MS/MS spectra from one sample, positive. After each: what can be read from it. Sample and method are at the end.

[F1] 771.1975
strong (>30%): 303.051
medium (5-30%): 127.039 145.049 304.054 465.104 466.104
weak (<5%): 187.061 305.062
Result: Likely formula C33H38O21 ([M+H]+, ion C33H39O21+). (p = 0.94). Retention 199 s.
Fragment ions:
- 465.104 C21H21O12+
- 303.051 C15H11O7+
- 187.061 C8H11O5+
- 145.049 C6H9O4+
- 127.039 C6H7O3+

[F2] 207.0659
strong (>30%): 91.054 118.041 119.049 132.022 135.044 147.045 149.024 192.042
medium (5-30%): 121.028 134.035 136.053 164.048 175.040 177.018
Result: Composition C11H11O4+; not identified further. Likely class: Cinnamic acids and derivatives. (p = 1.00). Retention 187 s.
Fragment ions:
- 192.042 C10H8O4+•
- 177.018 C9H5O4+
- 175.040 C10H7O3+
- 164.048 C9H8O3+•
- 149.024 C8H5O3+
- 147.045 C9H7O2+
- 136.053 C8H8O2+•
- 135.044 C8H7O2+
- 121.028 C7H5O2+
- 119.049 C8H7O+
- 118.041 C8H6O+•
- 91.054 C7H7+

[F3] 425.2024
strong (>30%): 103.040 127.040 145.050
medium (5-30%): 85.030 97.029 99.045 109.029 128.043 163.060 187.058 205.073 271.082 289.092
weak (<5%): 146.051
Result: Likely formula C18H32O11 ([M+H]+, ion C18H33O11+). Likely class: Saccharolipids. (p = 0.94). Retention 200 s.
Fragment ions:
- 163.060 C6H11O5+
- 145.050 C6H9O4+
- 127.040 C6H7O3+
- 109.029 C6H5O2+
- 103.040 C4H7O3+
- 99.045 C5H7O2+
- 97.029 C5H5O2+

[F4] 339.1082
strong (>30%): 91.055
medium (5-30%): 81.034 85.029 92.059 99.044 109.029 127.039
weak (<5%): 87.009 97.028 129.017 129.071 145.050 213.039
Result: Composition C16H19O8+; not identified further. (p = 1.00). Retention 215 s.
Fragment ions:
- 127.039 C6H7O3+
- 109.029 C6H5O2+
- 99.044 C5H7O2+
- 91.055 C7H7+
- 87.009 C3H3O3+
- 85.029 C4H5O2+
- 81.034 C5H5O+
Chance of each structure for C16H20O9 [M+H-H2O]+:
- O=C(O)CC(=O)OCC1OC(OCc2ccccc2)C(O)C(O)C1O, p=0.30
- other, p=0.70

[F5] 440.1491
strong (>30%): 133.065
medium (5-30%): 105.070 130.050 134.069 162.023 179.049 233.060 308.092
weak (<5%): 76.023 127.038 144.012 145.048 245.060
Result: Level 3: related to the [M+H]+ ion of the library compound, COc1cc(CNC(CCC(=O)NC(CS)C(=O)NCC(=O)O)C(=O)O)cc(OC)c1O, with -H2O2 (-34.0055 Da). Formula C19H25N3O7S, [M+H]+. Reads as H2O2 fewer. The scaffold is a hypothesis. Retention 205 s.
Fragment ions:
- 162.023 C5H8NO3S+
- 144.012 C5H6NO2S+
- 133.065 C9H9O+
- 130.050 C5H8NO3+
- 76.023 C2H6NS+

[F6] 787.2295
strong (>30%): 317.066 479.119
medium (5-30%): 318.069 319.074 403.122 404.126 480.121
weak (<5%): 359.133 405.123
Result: Composition C34H43O21+; not identified further. (p = 1.00). Retention 204 s.
Fragment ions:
- 479.119 C22H23O12+
- 317.066 C16H13O7+
Chance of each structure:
- COc1cc(-c2oc3cc(OC4OC(COC5OC(C)C(O)C(O)C5O)C(O)C(O)C4O)cc(O)c3c(=O)c2OC2OC(CO)C(O)C(O)C2O)ccc1O as [M+H]+, p=0.12
- COc1cc(-c2oc3cc(OC4OC(CO)C(O)C(O)C4O)cc(O)c3c(=O)c2OC2OC(COC3OC(C)C(O)C(O)C3O)C(O)C(O)C2O)ccc1O as [M+H]+, p=0.08
- COc1ccc(-c2oc3cc(OC4OC(CO)C(O)C(O)C4O)cc(O)c3c(=O)c2OC2OC(COC3OC(C)C(O)C(O)C3O)C(O)C(O)C2O)cc1O as [M+H]+, p=0.07
- COc1cc(-c2[o+]c3cc(O)cc(OC4OC(CO)C(O)C(O)C4O)c3cc2OC2OC(COC3OC(C)C(O)C(O)C3O)C(O)C(O)C2O)cc(O)c1O as [M]+, p=0.07
- other, p=0.66

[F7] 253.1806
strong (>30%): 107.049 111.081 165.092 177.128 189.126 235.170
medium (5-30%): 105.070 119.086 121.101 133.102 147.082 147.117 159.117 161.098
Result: Composition C15H25O3+; not identified further. (p = 1.00). Retention 221 s.
Fragment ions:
- 235.170 C15H23O2+
- 177.128 C12H17O+
- 165.092 C10H13O2+
- 159.117 C12H15+
- 147.117 C11H15+
- 133.102 C10H13+
- 121.101 C9H13+
- 119.086 C9H11+
- 111.081 C7H11O+
- 107.049 C7H7O+
- 105.070 C8H9+

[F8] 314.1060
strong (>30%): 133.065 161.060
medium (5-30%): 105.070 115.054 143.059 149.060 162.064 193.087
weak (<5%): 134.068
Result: Composition C14H20NO5S+; not identified further. (p = 0.99). Retention 186 s.
Fragment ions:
- 193.087 C11H13O3+
- 161.060 C10H9O2+
- 149.060 C9H9O2+
- 133.065 C9H9O+
- 115.054 C9H7+
- 105.070 C8H9+

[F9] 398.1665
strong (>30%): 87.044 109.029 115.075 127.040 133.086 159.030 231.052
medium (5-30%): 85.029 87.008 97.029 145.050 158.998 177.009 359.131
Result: Likely formula C15H24O11 ([M+NH4]+, ion C15H28NO11+). (p = 0.91). Retention 202 s.
Fragment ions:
- 159.030 C6H7O5+
- 145.050 C6H9O4+
- 133.086 C6H13O3+
- 127.040 C6H7O3+
- 115.075 C6H11O2+
- 109.029 C6H5O2+
- 97.029 C5H5O2+
- 87.044 C4H7O2+
- 87.008 C3H3O3+
- 85.029 C4H5O2+

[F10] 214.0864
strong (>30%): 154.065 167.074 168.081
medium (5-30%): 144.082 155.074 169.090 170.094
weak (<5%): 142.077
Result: Likely formula C13H11NO2 ([M+H]+, ion C13H12NO2+). (p = 0.94). Retention 161 s.
Fragment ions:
- 169.090 C12H11N+•
- 168.081 C12H10N+
- 167.074 C12H9N+•
- 144.082 C10H10N+

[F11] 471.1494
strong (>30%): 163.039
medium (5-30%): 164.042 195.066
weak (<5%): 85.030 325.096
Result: Likely formula C21H26O12 ([M+H]+, ion C21H27O12+). (p = 0.95). Retention 152 s.
Fragment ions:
- 195.066 C10H11O4+
- 163.039 C9H7O3+
Chance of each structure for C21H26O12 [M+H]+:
- CC1OC(OCC2OC(Oc3ccc4ccc(=O)oc4c3)C(O)C(O)C2O)C(O)C(O)C1O, p=0.43
- CC1OC(OC2C(Oc3ccc4ccc(=O)oc4c3)OC(CO)C(O)C2O)C(O)C(O)C1O, p=0.06
- other, p=0.51

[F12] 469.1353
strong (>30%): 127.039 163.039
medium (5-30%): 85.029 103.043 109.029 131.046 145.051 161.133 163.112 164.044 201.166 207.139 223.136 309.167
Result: Likely formula C21H24O12 ([M+H]+, ion C21H25O12+). (p = 0.93). Retention 217 s.
Fragment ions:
- 207.139 C13H19O2+
- 163.112 C11H15O+
- 163.039 C9H7O3+
- 161.133 C12H17+
- 127.039 C6H7O3+
- 109.029 C6H5O2+
- 85.029 C4H5O2+
Chance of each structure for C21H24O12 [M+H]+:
- CC(O)(CC(=O)O)CC(=O)OCC1OC(Oc2ccc3ccc(=O)oc3c2)C(O)C(O)C1O (in silico), p=0.22
- other, p=0.78

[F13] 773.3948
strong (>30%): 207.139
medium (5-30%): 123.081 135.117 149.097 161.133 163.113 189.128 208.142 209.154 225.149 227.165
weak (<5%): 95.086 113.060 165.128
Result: Composition C38H61O16+; not identified further. (p = 0.98). Retention 191 s.
Fragment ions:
- 227.165 C13H23O3+
- 225.149 C13H21O3+
- 209.154 C13H21O2+
- 207.139 C13H19O2+
- 189.128 C13H17O+
- 163.113 C11H15O+
- 161.133 C12H17+
- 149.097 C10H13O+
- 135.117 C10H15+
- 123.081 C8H11O+
- 113.060 C6H9O2+
Chance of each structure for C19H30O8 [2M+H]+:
- CC1=C(C=CC(C)O)C(C)(C)CC(OC2OC(CO)C(O)C(O)C2O)C1=O (in silico), p=0.13
- Apocynoside I, CC(O)C=CC1C(COC2OC(CO)C(O)C(O)C2O)=CC(=O)CC1(C)C, p=0.05
- CC1=CC(=O)CC(C)(C)C1=CC(O)C(C)OC1OC(CO)C(O)C(O)C1O, p=0.04
- CC1=C(C=CC(C)OC2OC(CO)C(O)C(O)C2O)C(C)(C)CC(O)C1=O, p=0.04
- other, p=0.74

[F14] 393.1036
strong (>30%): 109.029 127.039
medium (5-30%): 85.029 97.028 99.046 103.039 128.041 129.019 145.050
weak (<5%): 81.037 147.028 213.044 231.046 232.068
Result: Composition C15H21O12+; not identified further. (p = 0.98). Retention 165 s.
Fragment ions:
- 145.050 C6H9O4+
- 129.019 C5H5O4+
- 127.039 C6H7O3+
- 109.029 C6H5O2+
- 103.039 C4H7O3+
- 85.029 C4H5O2+

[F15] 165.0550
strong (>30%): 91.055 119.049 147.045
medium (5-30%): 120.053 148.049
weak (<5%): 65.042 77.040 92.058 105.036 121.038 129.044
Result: Composition C9H9O3+; not identified further. Likely class: Cinnamic acids and derivatives. (p = 1.00). Retention 123 s.
Fragment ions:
- 147.045 C9H7O2+
- 119.049 C8H7O+
- 91.055 C7H7+

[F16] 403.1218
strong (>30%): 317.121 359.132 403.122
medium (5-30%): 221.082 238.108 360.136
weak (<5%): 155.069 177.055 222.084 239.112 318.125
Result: Likely formula C15H24O11 ([M+Na]+, ion C15H24NaO11+). (p = 0.93). Retention 196 s.
Fragment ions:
- 403.122 C15H24NaO11+ (precursor)
- 359.132 C14H24NaO9+
- 317.121 C12H22NaO8+
- 221.082 C12H13O4+
- 177.055 C10H9O3+
- 155.069 C6H12NaO3+

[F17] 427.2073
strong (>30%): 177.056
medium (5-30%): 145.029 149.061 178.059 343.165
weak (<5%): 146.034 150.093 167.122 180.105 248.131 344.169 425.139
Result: Likely formula C20H30N2O8 ([M+H]+, ion C20H31N2O8+). Likely class: Cinnamic acids and derivatives. (p = 0.95). Retention 143 s.
Fragment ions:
- 343.165 C19H23N2O4+
- 177.056 C10H9O3+
- 149.061 C9H9O2+
- 145.029 C9H5O2+
Chance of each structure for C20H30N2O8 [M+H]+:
- COc1cc(C=CC(=O)NCCCCNCC(=O)C(O)C(O)C(O)CO)ccc1O (in silico), p=0.21
- other, p=0.79

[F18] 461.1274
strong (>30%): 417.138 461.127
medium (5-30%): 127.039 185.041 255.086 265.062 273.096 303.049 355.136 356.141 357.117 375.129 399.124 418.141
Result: Likely formula C17H26O13 ([M+Na]+, ion C17H26NaO13+). (p = 0.96). Retention 166 s.
Fragment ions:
- 461.127 C17H26NaO13+ (precursor)
- 417.138 C16H26NaO11+
- 357.117 C14H22NaO9+
- 355.136 C15H24NaO8+
- 273.096 C10H18NaO7+
- 127.039 C6H7O3+

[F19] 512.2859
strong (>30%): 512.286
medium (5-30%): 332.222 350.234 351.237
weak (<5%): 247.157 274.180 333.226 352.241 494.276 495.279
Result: Tentative composition C26H42NO9+. (p = 0.90). Retention 172 s.
Fragment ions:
- 512.286 C26H42NO9+ (precursor)
- 494.276 C26H40NO8+
- 350.234 C20H32NO4+
- 332.222 C20H30NO3+

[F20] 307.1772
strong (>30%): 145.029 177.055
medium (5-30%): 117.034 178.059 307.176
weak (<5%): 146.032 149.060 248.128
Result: Feruloyl agmatine, C15H22N4O3, [M+H]+, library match (level 2). SMILES COc1cc(C=CC(=O)NCCCCN=C(N)N)ccc1O Regioisomers cannot be ruled out by MS2. (Phenylpropanoids and polyketides / Cinnamic acids and derivatives). Retention 190 s.
Fragment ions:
- 307.176 C15H23N4O3+ (precursor)
- 248.128 C14H18NO3+
- 177.055 C10H9O3+ feruloyl acylium
- 149.060 C9H9O2+
- 145.029 C9H5O2+
- 117.034 C8H5O+

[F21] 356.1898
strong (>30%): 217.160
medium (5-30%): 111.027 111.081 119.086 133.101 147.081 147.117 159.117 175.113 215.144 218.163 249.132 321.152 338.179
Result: Composition C18H30NO4S+; not identified further. (p = 0.93). Retention 218 s.
Fragment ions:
- 338.179 C18H28NO3S+
- 321.152 C18H25O3S+
- 249.132 C15H21OS+
- 217.160 C15H21O+
- 215.144 C15H19O+
- 175.113 C12H15O+
- 159.117 C12H15+
- 147.117 C11H15+
- 147.081 C10H11O+
- 133.101 C10H13+
- 119.086 C9H11+
- 111.081 C7H11O+
- 111.027 C6H7S+

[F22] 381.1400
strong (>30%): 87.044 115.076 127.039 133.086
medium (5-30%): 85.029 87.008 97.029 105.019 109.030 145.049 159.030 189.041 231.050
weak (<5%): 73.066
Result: Composition C15H25O11+; not identified further. (p = 0.93). Retention 195 s.
Fragment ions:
- 231.050 C9H11O7+
- 159.030 C6H7O5+
- 145.049 C6H9O4+
- 133.086 C6H13O3+
- 127.039 C6H7O3+
- 115.076 C6H11O2+
- 109.030 C6H5O2+
- 105.019 C3H5O4+
- 97.029 C5H5O2+
- 87.044 C4H7O2+
- 87.008 C3H3O3+
- 85.029 C4H5O2+

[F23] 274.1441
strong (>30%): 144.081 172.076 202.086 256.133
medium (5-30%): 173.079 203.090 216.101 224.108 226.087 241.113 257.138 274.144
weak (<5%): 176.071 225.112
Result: Likely formula C16H19NO3 ([M+H]+, ion C16H20NO3+). Likely class: Quinolines and derivatives. (p = 0.93). Retention 196 s.
Fragment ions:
- 274.144 C16H20NO3+ (precursor)
- 256.133 C16H18NO2+
- 226.087 C14H12NO2+
- 224.108 C15H14NO+
- 202.086 C12H12NO2+
- 176.071 C10H10NO2+
- 172.076 C11H10NO+
- 144.081 C10H10N+
Chance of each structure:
- COc1c(CC2OC2(C)C)c(=O)n(C)c2ccccc12 as [M+H]+, p=0.14
- Edulinine, COc1c(CC(O)C(C)(C)O)c(=O)n(C)c2ccccc12 as [M+H-H2O]+, p=0.11
- Orijanone, COc1c(CC(=O)C(C)C)c(=O)n(C)c2ccccc12 as [M+H]+, p=0.11
- COc1c2c(nc3c(C)cccc13)OC(C(C)(C)O)C2 as [M+H]+ (in silico), p=0.06
- other, p=0.58

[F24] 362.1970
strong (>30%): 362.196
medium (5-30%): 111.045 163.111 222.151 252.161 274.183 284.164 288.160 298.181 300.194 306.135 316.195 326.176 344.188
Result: Likely formula C20H27NO5 ([M+H]+, ion C20H28NO5+). (p = 0.80). Retention 213 s.
Fragment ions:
- 362.196 C20H28NO5+ (precursor)
- 344.188 C20H26NO4+
- 326.176 C20H24NO3+
- 306.135 C16H20NO5+
- 298.181 C19H24NO2+
- 288.160 C17H22NO3+
- 284.164 C15H24O5+•
- 274.183 C17H24NO2+
- 252.161 C14H22NO3+
- 222.151 C13H20NO2+
- 111.045 C6H7O2+

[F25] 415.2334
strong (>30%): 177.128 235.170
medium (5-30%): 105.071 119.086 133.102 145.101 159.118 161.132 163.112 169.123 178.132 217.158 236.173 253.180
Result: Level 3: related to the [M+H]+ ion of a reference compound, CC(=O)CCC1=C(C)C(OC2OC(CO)C(O)C(O)C2O)C(O)CC1(C)C, with +C2H2 (+26.0157 Da). Likely C21H34O8, observed as [M+H]+. The formula is firmer than the structure. Retention 220 s.
Fragment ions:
- 253.180 C15H25O3+
- 235.170 C15H23O2+
- 177.128 C12H17O+
- 163.112 C11H15O+
- 145.101 C11H13+
- 133.102 C10H13+
- 119.086 C9H11+

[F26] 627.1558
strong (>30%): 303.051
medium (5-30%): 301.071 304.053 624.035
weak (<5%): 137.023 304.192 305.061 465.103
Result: Composition C27H31O17+; not identified further. Likely class: Flavonoids. (p = 1.00). Retention 188 s.
Fragment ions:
- 303.051 C15H11O7+
- 301.071 C16H13O6+
Chance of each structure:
- Delphinidin 3,5-diglucoside, OCC1OC(Oc2cc3c(OC4OC(CO)C(O)C(O)C4O)cc(O)cc3[o+]c2-c2cc(O)c(O)c(O)c2)C(O)C(O)C1O as [M]+, p=0.12
- q-Gal-glu, O=c1c(OC2OC(CO)C(O)C(O)C2O)c(-c2ccc(O)c(O)c2)oc2cc(OC3OC(CO)C(O)C(O)C3O)cc(O)c12 as [M+H]+, p=0.04
- other, p=0.84

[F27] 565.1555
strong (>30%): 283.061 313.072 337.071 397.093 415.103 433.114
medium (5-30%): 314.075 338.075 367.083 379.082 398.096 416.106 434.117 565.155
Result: Likely formula C26H28O14 ([M+H]+, ion C26H29O14+). (p = 0.95). Retention 222 s.
Fragment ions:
- 565.155 C26H29O14+ (precursor)
- 433.114 C21H21O10+
- 415.103 C21H19O9+
- 397.093 C21H17O8+
- 367.083 C20H15O7+
- 337.071 C19H13O6+
- 313.072 C17H13O6+
- 283.061 C16H11O5+
Chance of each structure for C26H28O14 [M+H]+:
- O=c1cc(-c2ccc(O)cc2)oc2c(C3OC(CO)C(O)C(O)C3OC3OCC(O)C(O)C3O)c(O)cc(O)c12, p=0.34
- Isovitexin 2''-O-arabinoside, O=c1cc(-c2ccc(O)cc2)oc2cc(O)c(C3OC(CO)C(O)C(O)C3OC3OCC(O)C(O)C3O)c(O)c12, p=0.13
- other, p=0.53

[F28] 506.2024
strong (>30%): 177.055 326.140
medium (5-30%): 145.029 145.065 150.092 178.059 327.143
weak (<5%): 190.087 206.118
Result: Likely formula C25H31NO10 ([M+H]+, ion C25H32NO10+). Likely class: Fatty Acyls. (p = 0.99). Retention 208 s.
Fragment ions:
- 326.140 C19H20NO4+
- 206.118 C12H16NO2+
- 190.087 C11H12NO2+
- 177.055 C10H9O3+
- 150.092 C9H12NO+
- 145.065 C10H9O+
- 145.029 C9H5O2+

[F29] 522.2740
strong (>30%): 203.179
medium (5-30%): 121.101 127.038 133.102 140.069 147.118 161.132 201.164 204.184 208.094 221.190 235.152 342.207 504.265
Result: Formula C26H32FN9O2 ([M+H]+), rings plus double bonds: 15. No structure assigned. Retention 194 s.
Fragment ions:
- 504.265 C26H31FN9O+
- 208.094 C7H10N7O+
- 203.179 C15H23+
- 201.164 C15H21+
- 161.132 C12H17+
- 133.102 C10H13+
- 127.038 C4H5N3O2+•
- 121.101 C9H13+

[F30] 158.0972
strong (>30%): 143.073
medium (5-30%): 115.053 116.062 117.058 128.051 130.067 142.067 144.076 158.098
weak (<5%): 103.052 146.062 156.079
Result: Composition C11H12N+; not identified further. May be an in-source fragment. (p = 0.98). Retention 161 s.
Fragment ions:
- 158.098 C11H12N+ (precursor)
- 143.073 C10H9N+•
- 117.058 C8H7N+•
- 116.062 C9H8+•

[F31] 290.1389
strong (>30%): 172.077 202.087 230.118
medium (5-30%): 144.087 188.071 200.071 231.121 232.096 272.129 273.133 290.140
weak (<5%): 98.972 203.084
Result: Likely formula C16H19NO4 ([M+H]+, ion C16H20NO4+). Likely class: Quinolines and derivatives. (p = 0.95). Retention 133 s.
Fragment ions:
- 290.140 C16H20NO4+ (precursor)
- 272.129 C16H18NO3+
- 230.118 C14H16NO2+
- 202.087 C12H12NO2+
- 200.071 C12H10NO2+
- 188.071 C11H10NO2+
- 172.077 C11H10NO+

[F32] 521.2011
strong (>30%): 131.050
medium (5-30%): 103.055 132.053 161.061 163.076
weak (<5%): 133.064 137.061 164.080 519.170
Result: Composition C26H33O11+; not identified further. (p = 1.00). Retention 199 s.
Fragment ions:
- 163.076 C10H11O2+
- 161.061 C10H9O2+
- 131.050 C9H7O+
- 103.055 C8H7+

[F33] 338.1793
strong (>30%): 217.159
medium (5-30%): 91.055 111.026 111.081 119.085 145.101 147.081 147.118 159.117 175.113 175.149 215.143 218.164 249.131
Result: Composition C18H28NO3S+; not identified further. (p = 0.98). Retention 218 s.
Fragment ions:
- 249.131 C15H21OS+
- 217.159 C15H21O+
- 215.143 C15H19O+
- 175.149 C13H19+
- 175.113 C12H15O+
- 159.117 C12H15+
- 147.118 C11H15+
- 147.081 C10H11O+
- 145.101 C11H13+
- 111.081 C7H11O+
- 111.026 C6H7S+
- 91.055 C7H7+

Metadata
Source given for the study: food metagenome
Mass spectrometer: maXis
Material: food and beverage
Extract: ethanol
Method: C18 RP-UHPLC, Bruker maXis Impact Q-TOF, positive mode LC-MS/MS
Study: Global Foodomics dataset 3500
